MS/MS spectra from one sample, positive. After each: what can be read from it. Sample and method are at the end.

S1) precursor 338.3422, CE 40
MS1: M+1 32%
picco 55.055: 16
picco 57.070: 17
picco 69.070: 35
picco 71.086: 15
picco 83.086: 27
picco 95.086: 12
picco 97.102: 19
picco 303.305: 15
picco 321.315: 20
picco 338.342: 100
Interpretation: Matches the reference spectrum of FA 22:1 amide: C22H43NO, ion [M+H]+. Observed at 7.8 min.
Annotated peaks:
55.055: C4H7+
57.070: C4H9+
69.070: C5H9+
71.086: C5H11+
83.086: C6H11+
95.086: C7H11+
97.102: C7H13+
303.305: C22H39+ (loss of H2O + NH3)
321.315: C22H41O+ (loss of NH3)
338.342: C22H44NO+ precursor

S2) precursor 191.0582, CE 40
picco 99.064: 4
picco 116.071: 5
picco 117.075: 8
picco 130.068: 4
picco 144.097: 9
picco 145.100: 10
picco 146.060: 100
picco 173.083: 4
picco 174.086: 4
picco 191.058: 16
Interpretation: Not annotated. Observed at 7.8 min.

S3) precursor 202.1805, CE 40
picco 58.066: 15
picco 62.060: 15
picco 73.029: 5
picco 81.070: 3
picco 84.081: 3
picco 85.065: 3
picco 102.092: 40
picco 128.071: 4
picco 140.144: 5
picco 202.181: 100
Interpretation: Formula C11H23NO2, ion [M+H]+. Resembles 4-Hydroxy-1-(2-hydroxyethyl)-2,2,6,6-tetramethylpiperidine (CC1(C)CC(O)CC(C)(C)N1CCO) but not peak for peak; possibly an isomer. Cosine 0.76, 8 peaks. Observed at 7.8 min.
Annotated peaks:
58.066: C3H8N+
62.060: C2H8NO+
81.070: C6H9+
84.081: C5H10N+
85.065: C5H9O+
102.092: C5H12NO+
202.181: C11H24NO2+ precursor

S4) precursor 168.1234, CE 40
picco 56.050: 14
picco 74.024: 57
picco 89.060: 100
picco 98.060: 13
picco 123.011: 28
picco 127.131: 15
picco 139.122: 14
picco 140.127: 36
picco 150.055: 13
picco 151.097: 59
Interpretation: Composition C6H18NO4+; not identified further. Likely class: Organooxygen compounds. Observed at 7.9 min.
Annotated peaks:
89.060: C4H9O2+ (loss of C2H9NO2)
151.097: C6H15O4+ (loss of NH3)

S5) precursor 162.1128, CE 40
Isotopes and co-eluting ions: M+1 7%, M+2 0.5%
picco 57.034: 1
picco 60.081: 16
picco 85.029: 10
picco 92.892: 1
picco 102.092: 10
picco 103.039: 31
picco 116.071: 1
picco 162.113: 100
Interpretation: Composition C7H16NO3+; not identified further. Observed at 7.9 min.
Annotated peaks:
60.081: C3H10N+
85.029: C4H5O2+ (loss of C3H11NO)
102.092: C5H12NO+ (loss of C2H4O2)
103.039: C4H7O3+ (loss of C3H9N)
162.113: C7H16NO3+ precursor

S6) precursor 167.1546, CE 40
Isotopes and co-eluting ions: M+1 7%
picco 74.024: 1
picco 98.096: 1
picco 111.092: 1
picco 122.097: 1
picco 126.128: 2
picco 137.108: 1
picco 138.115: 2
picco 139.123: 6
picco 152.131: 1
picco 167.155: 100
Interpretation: Composition C10H19N2+; not identified further. Observed at 7.9 min.
Annotated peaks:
98.096: C6H12N+ (loss of C4H7N)
111.092: C6H11N2+ (loss of C4H8)
122.097: C8H12N+ (loss of C2H7N)
126.128: C8H16N+ (loss of C2H3N)
137.108: C8H13N2+ (loss of C2H6)
139.123: C8H15N2+ (loss of C2H4)
167.155: C10H19N2+ precursor

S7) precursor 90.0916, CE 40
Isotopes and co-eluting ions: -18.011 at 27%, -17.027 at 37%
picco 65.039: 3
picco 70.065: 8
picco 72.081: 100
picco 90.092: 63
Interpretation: Composition C4H12NO+; not identified further. Possibly formed in the source. Observed at 7.9 min.
Annotated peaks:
72.081: C4H10N+ (loss of H2O)
90.092: C4H12NO+ precursor

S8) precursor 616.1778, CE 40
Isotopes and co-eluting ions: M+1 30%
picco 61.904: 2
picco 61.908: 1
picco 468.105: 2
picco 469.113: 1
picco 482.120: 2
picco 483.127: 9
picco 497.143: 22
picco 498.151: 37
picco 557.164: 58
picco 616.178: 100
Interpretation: Not annotated. Observed at 7.9 min.

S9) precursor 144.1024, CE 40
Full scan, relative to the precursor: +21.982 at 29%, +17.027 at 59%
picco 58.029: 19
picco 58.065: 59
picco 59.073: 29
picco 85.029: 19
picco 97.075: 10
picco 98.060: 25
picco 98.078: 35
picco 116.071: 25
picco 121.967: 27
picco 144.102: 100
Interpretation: Composition C7H14NO2+; not identified further. Observed at 7.8 min.
Annotated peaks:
58.029: C2H4NO+ (loss of C5H10O)
58.065: C3H8N+ (loss of C4H6O2)
85.029: C4H5O2+ (loss of C3H9N)
98.060: C5H8NO+ (loss of C2H6O)
116.071: C5H10NO2+ (loss of C2H4)
144.102: C7H14NO2+ precursor
Chance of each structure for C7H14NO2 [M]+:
4-(trimethylammonio)but-2-enoate, C[N+](C)(C)CC=CC(=O)O (0.13)
something else (0.87)

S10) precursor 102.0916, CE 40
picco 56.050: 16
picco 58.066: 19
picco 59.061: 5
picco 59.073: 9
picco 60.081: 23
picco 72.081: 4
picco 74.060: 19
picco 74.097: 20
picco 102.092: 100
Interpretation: Composition C5H12NO+; not identified further. Observed at 8.0 min.
Annotated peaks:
56.050: C3H6N+ (loss of C2H6O)
58.066: C3H8N+ (loss of C2H4O)
60.081: C3H10N+ (loss of C2H2O)
72.081: C4H10N+ (loss of CH2O)
74.060: C3H8NO+ (loss of C2H4)
74.097: C4H12N+ (loss of CO)
102.092: C5H12NO+ precursor

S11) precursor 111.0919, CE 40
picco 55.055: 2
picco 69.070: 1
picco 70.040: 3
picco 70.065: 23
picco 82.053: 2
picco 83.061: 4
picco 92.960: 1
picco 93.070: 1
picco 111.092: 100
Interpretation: Composition C6H11N2+; not identified further. Observed at 7.8 min.
Annotated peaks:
55.055: C4H7+ (loss of C2H4N2)
69.070: C5H9+ (loss of CH2N2)
70.065: C4H8N+ (loss of C2H3N)
83.061: C4H7N2+ (loss of C2H4)
111.092: C6H11N2+ precursor

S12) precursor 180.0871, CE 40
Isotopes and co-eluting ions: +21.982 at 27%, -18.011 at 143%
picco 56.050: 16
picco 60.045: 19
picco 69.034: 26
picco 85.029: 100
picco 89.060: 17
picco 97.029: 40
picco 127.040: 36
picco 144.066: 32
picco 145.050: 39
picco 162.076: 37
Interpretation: Composition C6H14NO5+; not identified further. Observed at 8.0 min.
Annotated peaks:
56.050: C3H6N+
60.045: C2H6NO+
69.034: C4H5O+
85.029: C4H5O2+ (loss of C2H9NO3)
89.060: C4H9O2+ (loss of C2H5NO3)
97.029: C5H5O2+ (loss of CH9NO3)
127.040: C6H7O3+ (loss of 2 H2O + NH3)
144.066: C6H10NO3+ (loss of 2 H2O)
145.050: C6H9O4+ (loss of H2O + NH3)
162.076: C6H12NO4+ (loss of H2O)
Chance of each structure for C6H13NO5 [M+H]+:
Glucosamine, NC1C(O)OC(CO)C(O)C1O (0.18)
2-amino-6-(hydroxymethyl)oxane-3,4,5-triol, NC1OC(CO)C(O)C(O)C1O (0.12)
Kanosamine, NC(C(O)C=O)C(O)C(O)CO (0.10)
2-amino-3,4,5,6-tetrahydroxyhexanal, NC(C=O)C(O)C(O)C(O)CO (0.10)
6-(aminomethyl)oxane-2,3,4,5-tetrol, NCC1OC(O)C(O)C(O)C1O (0.06)
something else (0.44)

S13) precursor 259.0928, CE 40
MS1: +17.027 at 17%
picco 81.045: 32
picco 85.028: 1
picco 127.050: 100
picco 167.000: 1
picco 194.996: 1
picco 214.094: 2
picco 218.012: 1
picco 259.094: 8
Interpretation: Ion C10H15N2O6+, likely [M+H]+ of C10H14N2O6; structure open. Observed at 7.9 min.
Annotated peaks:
81.045: C4H5N2+
127.050: C5H7N2O2+
259.094: C10H15N2O6+ precursor
Chance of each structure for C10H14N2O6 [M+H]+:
Imidazoleacetic acid riboside, O=C(O)Cc1cn(C2OC(CO)C(O)C2O)cn1 (0.41)
something else (0.59)

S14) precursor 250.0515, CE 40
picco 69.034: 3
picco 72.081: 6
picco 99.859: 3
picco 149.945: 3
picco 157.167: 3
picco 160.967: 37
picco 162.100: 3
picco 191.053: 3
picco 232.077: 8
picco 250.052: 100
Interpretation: Composition C7H17KNO4S+; not identified further. This ion alone may not settle the call. Observed at 7.8 min.
Annotated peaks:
69.034: C4H5O+
72.081: C4H10N+
160.967: C3H6KO3S+ (loss of C4H11NO)
250.052: C7H17KNO4S+ precursor

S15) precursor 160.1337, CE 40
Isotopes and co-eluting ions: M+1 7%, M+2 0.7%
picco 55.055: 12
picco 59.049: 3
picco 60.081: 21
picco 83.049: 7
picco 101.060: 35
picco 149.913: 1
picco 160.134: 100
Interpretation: Composition C8H18NO2+; not identified further. Observed at 8.0 min.
Annotated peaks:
55.055: C4H7+
59.049: C3H7O+
60.081: C3H10N+
83.049: C5H7O+ (loss of C3H11NO)
101.060: C5H9O2+ (loss of C3H9N)
160.134: C8H18NO2+ precursor

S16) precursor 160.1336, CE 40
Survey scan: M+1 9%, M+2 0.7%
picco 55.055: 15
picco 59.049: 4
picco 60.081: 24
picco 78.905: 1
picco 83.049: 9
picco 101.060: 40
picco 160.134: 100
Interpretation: Composition C8H18NO2+; not identified further. Observed at 7.9 min.
Annotated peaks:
55.055: C4H7+
59.049: C3H7O+
60.081: C3H10N+
83.049: C5H7O+ (loss of C3H11NO)
101.060: C5H9O2+ (loss of C3H9N)
160.134: C8H18NO2+ precursor

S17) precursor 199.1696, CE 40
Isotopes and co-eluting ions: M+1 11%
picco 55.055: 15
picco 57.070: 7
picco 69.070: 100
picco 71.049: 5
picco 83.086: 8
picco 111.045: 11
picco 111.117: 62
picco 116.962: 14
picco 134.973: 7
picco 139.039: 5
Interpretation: Composition C12H23O2+; not identified further. Observed at 8.1 min.
Annotated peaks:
55.055: C4H7+
57.070: C4H9+
69.070: C5H9+
71.049: C4H7O+
83.086: C6H11+
111.117: C8H15+ (loss of C4H8O2)

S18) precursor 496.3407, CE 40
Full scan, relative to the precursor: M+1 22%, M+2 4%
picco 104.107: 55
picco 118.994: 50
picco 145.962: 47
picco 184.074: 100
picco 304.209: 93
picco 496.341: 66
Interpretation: lysophosphatidylcholine; LPC 16:0; C24H50NO7P; [M+H]+. Observed at 8.0 min.
Annotated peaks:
104.107: C5H14NO+
184.074: C5H15NO4P+
496.341: C24H51NO7P+ precursor

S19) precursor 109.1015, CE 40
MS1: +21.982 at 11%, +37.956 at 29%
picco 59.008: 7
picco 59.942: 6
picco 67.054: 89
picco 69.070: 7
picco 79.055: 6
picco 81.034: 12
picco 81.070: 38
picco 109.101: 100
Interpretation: Composition C8H13+; not identified further. Observed at 8.0 min.
Annotated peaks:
67.054: C5H7+ (loss of C3H6)
69.070: C5H9+ (loss of C3H4)
79.055: C6H7+ (loss of C2H6)
81.070: C6H9+ (loss of C2H4)
109.101: C8H13+ precursor

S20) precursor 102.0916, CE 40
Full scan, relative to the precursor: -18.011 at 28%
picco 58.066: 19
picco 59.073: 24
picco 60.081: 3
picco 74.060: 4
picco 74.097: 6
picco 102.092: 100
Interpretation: Composition C5H12NO+; not identified further. Observed at 7.8 min.
Annotated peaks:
58.066: C3H8N+ (loss of C2H4O)
60.081: C3H10N+ (loss of C2H2O)
74.060: C3H8NO+ (loss of C2H4)
74.097: C4H12N+ (loss of CO)
102.092: C5H12NO+ precursor

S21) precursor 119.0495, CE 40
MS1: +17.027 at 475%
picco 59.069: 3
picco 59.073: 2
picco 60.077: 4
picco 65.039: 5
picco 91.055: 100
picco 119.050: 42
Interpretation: Composition C8H7O+; not identified further. Observed at 7.8 min.
Annotated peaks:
65.039: C5H5+ (loss of C3H2O)
91.055: C7H7+ (loss of CO)
119.050: C8H7O+ precursor
Chance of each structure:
Phenylacetic acid, O=C(O)Cc1ccccc1 as [M+H-H2O]+ (0.28)
Benzofuran, c1ccc2occc2c1 as [M+H]+ (0.07)
something else (0.65)

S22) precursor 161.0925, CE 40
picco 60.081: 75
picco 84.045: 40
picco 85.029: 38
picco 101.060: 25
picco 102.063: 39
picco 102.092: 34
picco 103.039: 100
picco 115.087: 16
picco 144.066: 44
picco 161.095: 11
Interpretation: Composition C6H13N2O3+; not identified further. Observed at 8.0 min.
Annotated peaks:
60.081: C3H10N+
84.045: C4H6NO+ (loss of C2H7NO2)
85.029: C4H5O2+ (loss of C2H8N2O)
101.060: C5H9O2+ (loss of CH4N2O)
102.092: C5H12NO+ (loss of CHNO2)
103.039: C4H7O3+ (loss of C2H6N2)
115.087: C5H11N2O+ (loss of CH2O2)
144.066: C6H10NO3+ (loss of NH3)

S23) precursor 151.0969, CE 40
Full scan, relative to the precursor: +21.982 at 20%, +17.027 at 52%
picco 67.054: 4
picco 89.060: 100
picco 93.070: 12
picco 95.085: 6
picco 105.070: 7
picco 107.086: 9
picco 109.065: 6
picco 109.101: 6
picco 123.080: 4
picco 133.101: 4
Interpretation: Ion C6H15O4+, likely [M+H]+ of C6H14O4; structure open. Likely class: Organooxygen compounds. Observed at 8.0 min.
Annotated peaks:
89.060: C4H9O2+ (loss of C2H6O2)
Chance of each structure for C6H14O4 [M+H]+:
Triethylene glycol, OCCOCCOCCO (0.52)
something else (0.48)

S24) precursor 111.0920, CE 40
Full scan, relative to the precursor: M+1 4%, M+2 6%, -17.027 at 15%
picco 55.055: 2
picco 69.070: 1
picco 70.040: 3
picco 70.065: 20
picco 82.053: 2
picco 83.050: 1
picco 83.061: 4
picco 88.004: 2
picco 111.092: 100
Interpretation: Composition C6H11N2+; not identified further. Observed at 8.0 min.
Annotated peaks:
55.055: C4H7+ (loss of C2H4N2)
69.070: C5H9+ (loss of CH2N2)
70.065: C4H8N+ (loss of C2H3N)
83.061: C4H7N2+ (loss of C2H4)
111.092: C6H11N2+ precursor

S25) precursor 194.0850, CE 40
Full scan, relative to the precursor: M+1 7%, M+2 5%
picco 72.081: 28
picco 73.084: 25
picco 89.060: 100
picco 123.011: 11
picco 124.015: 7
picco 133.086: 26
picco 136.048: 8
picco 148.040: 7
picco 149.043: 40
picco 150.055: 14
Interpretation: Composition C7H16NO3S+; not identified further. This ion alone may not settle the call. Observed at 7.9 min.
Annotated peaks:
72.081: C4H10N+
89.060: C4H9O2+
123.011: C3H7O3S+ (loss of C4H9N)
133.086: C6H13O3+ (loss of CH3NS)

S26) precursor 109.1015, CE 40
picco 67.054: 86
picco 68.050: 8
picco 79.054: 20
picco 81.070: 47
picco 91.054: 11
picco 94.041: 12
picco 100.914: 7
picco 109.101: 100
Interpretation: Composition C8H13+; not identified further. Observed at 7.8 min.
Annotated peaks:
67.054: C5H7+ (loss of C3H6)
79.054: C6H7+ (loss of C2H6)
81.070: C6H9+ (loss of C2H4)
109.101: C8H13+ precursor

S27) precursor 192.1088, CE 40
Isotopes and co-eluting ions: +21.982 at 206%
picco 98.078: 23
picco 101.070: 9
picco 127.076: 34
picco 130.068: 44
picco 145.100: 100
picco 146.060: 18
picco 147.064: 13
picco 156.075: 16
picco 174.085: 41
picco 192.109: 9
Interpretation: Not annotated. Observed at 7.8 min.

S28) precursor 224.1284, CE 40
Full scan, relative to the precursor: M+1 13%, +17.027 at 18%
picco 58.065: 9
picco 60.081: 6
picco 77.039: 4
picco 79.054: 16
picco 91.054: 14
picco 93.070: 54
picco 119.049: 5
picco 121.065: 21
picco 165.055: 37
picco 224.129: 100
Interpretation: Composition C12H18NO3+; not identified further. Observed at 7.9 min.
Annotated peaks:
58.065: C3H8N+
60.081: C3H10N+
77.039: C6H5+
79.054: C6H7+
91.054: C7H7+
93.070: C7H9+
119.049: C8H7O+
121.065: C8H9O+
165.055: C9H9O3+ (loss of C3H9N)
224.129: C12H18NO3+ precursor
Chance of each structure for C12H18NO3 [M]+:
tyrosine betaine, C[N+](C)(C)C(Cc1ccc(O)cc1)C(=O)O (0.10)
C[N+](C)(C)CC(OC(=O)O)c1ccccc1 (in silico) (0.05)
something else (0.85)

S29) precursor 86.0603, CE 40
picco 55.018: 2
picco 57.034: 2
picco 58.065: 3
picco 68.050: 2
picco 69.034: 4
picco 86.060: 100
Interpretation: Composition C4H8NO+; not identified further. Observed at 7.8 min.
Annotated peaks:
55.018: C3H3O+ (loss of CH5N)
57.034: C3H5O+ (loss of CH3N)
58.065: C3H8N+ (loss of CO)
68.050: C4H6N+ (loss of H2O)
69.034: C4H5O+ (loss of NH3)
86.060: C4H8NO+ precursor

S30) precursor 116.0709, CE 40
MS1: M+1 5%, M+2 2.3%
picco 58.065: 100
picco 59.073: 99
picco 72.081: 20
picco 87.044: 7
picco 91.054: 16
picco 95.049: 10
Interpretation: Composition C5H10NO2+; not identified further. Observed at 7.9 min.
Annotated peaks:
58.065: C3H8N+ (loss of C2H2O2)
72.081: C4H10N+ (loss of CO2)
87.044: C4H7O2+ (loss of CH3N)
Chance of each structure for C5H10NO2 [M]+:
C[N+](C)(C)C(=O)C=O (in silico) (0.09)
C[N+](C)(C)C1OC1=O (in silico) (0.03)
something else (0.88)

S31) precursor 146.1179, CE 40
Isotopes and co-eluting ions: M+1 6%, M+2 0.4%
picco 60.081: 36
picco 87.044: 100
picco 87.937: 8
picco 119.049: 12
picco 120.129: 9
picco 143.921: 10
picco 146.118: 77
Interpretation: Composition C7H16NO2+; not identified further. Observed at 8.0 min.
Annotated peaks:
60.081: C3H10N+ (loss of C4H6O2)
87.044: C4H7O2+ (loss of C3H9N)
146.118: C7H16NO2+ precursor
Chance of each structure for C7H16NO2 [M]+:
Acetylcholine, CC(=O)OCC[N+](C)(C)C (0.30)
Deoxycarnitine, C[N+](C)(C)CCCC(=O)O (0.10)
something else (0.60)

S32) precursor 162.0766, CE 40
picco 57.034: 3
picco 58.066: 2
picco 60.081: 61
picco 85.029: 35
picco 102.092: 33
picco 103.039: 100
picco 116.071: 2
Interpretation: Composition C6H12NO4+; not identified further. Observed at 8.0 min.
Annotated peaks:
60.081: C3H10N+
85.029: C4H5O2+ (loss of C2H7NO2)
103.039: C4H7O3+ (loss of C2H5NO)
Chance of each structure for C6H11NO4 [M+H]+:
3-aminoadipic acid, NC(CCC(=O)O)CC(=O)O (0.05)
Aminoadipate, NC(CCCC(=O)O)C(=O)O (0.04)
6-amino-4-hydroxy-6-oxohexanoic acid, NC(=O)CC(O)CCC(=O)O (0.04)
something else (0.87)

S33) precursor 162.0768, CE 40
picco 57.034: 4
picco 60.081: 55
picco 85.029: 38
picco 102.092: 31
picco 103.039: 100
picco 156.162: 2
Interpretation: Composition C6H12NO4+; not identified further. Observed at 7.9 min.
Annotated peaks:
57.034: C3H5O+
60.081: C3H10N+
85.029: C4H5O2+ (loss of C2H7NO2)
103.039: C4H7O3+ (loss of C2H5NO)
Chance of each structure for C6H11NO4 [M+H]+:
3-aminoadipic acid, NC(CCC(=O)O)CC(=O)O (0.05)
Aminoadipate, NC(CCCC(=O)O)C(=O)O (0.04)
6-amino-4-hydroxy-6-oxohexanoic acid, NC(=O)CC(O)CCC(=O)O (0.04)
something else (0.87)

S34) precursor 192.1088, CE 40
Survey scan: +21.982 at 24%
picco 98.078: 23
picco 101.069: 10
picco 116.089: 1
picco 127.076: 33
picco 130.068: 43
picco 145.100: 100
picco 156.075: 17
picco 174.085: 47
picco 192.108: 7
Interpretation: No confident match or formula. Observed at 7.9 min.

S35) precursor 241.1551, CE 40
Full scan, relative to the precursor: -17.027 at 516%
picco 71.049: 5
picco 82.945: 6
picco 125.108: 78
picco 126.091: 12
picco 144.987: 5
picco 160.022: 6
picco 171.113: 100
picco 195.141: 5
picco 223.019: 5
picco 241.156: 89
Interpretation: Composition C12H21N2O3+; not identified further. Observed at 7.9 min.
Annotated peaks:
71.049: C4H7O+
125.108: C7H13N2+
126.091: C7H12NO+
171.113: C8H15N2O2+ (loss of C4H6O)
241.156: C12H21N2O3+ precursor

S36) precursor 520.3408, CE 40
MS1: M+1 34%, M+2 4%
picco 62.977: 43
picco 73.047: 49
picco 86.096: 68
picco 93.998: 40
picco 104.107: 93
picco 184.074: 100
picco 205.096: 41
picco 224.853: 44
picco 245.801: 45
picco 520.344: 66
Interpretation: LPC 18:2, C26H50NO7P, [M+H]+; lysophosphatidylcholine by its class-specific fragments. Observed at 8.0 min.
Annotated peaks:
86.096: C5H12N+
104.107: C5H14NO+
184.074: C5H15NO4P+
520.344: C26H51NO7P+ precursor

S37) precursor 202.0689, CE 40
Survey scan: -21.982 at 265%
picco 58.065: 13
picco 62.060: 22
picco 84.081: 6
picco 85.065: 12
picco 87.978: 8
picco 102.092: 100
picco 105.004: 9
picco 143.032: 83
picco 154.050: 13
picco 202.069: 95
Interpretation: Tentative: 2-amino-3,4,5,6-tetrahydroxyhexanal (C6H13NO5, [M+Na]+), NC(C=O)C(O)C(O)C(O)CO, or a close isomer. Class: Organooxygen compounds. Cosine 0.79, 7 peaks. Observed at 8.1 min.
Annotated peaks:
58.065: C3H8N+
62.060: C2H8NO+
84.081: C5H10N+
85.065: C5H9O+
143.032: C4H8NaO4+ (loss of C2H5NO)
202.069: C6H13NNaO5+ precursor

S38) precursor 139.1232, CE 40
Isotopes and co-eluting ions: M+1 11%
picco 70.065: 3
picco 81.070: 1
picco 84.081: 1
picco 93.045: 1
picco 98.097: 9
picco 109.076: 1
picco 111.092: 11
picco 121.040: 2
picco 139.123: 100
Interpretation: Composition C8H15N2+; not identified further. Observed at 7.9 min.
Annotated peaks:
70.065: C4H8N+ (loss of C4H7N)
81.070: C6H9+ (loss of C2H6N2)
84.081: C5H10N+ (loss of C3H5N)
98.097: C6H12N+ (loss of C2H3N)
109.076: C6H9N2+ (loss of C2H6)
111.092: C6H11N2+ (loss of C2H4)
139.123: C8H15N2+ precursor

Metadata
Mass spectrometer: Thermo Q Exactive HF-X Orbitrap
Run type: pooled QC
Method: positive ion data-dependent MS/MS
Run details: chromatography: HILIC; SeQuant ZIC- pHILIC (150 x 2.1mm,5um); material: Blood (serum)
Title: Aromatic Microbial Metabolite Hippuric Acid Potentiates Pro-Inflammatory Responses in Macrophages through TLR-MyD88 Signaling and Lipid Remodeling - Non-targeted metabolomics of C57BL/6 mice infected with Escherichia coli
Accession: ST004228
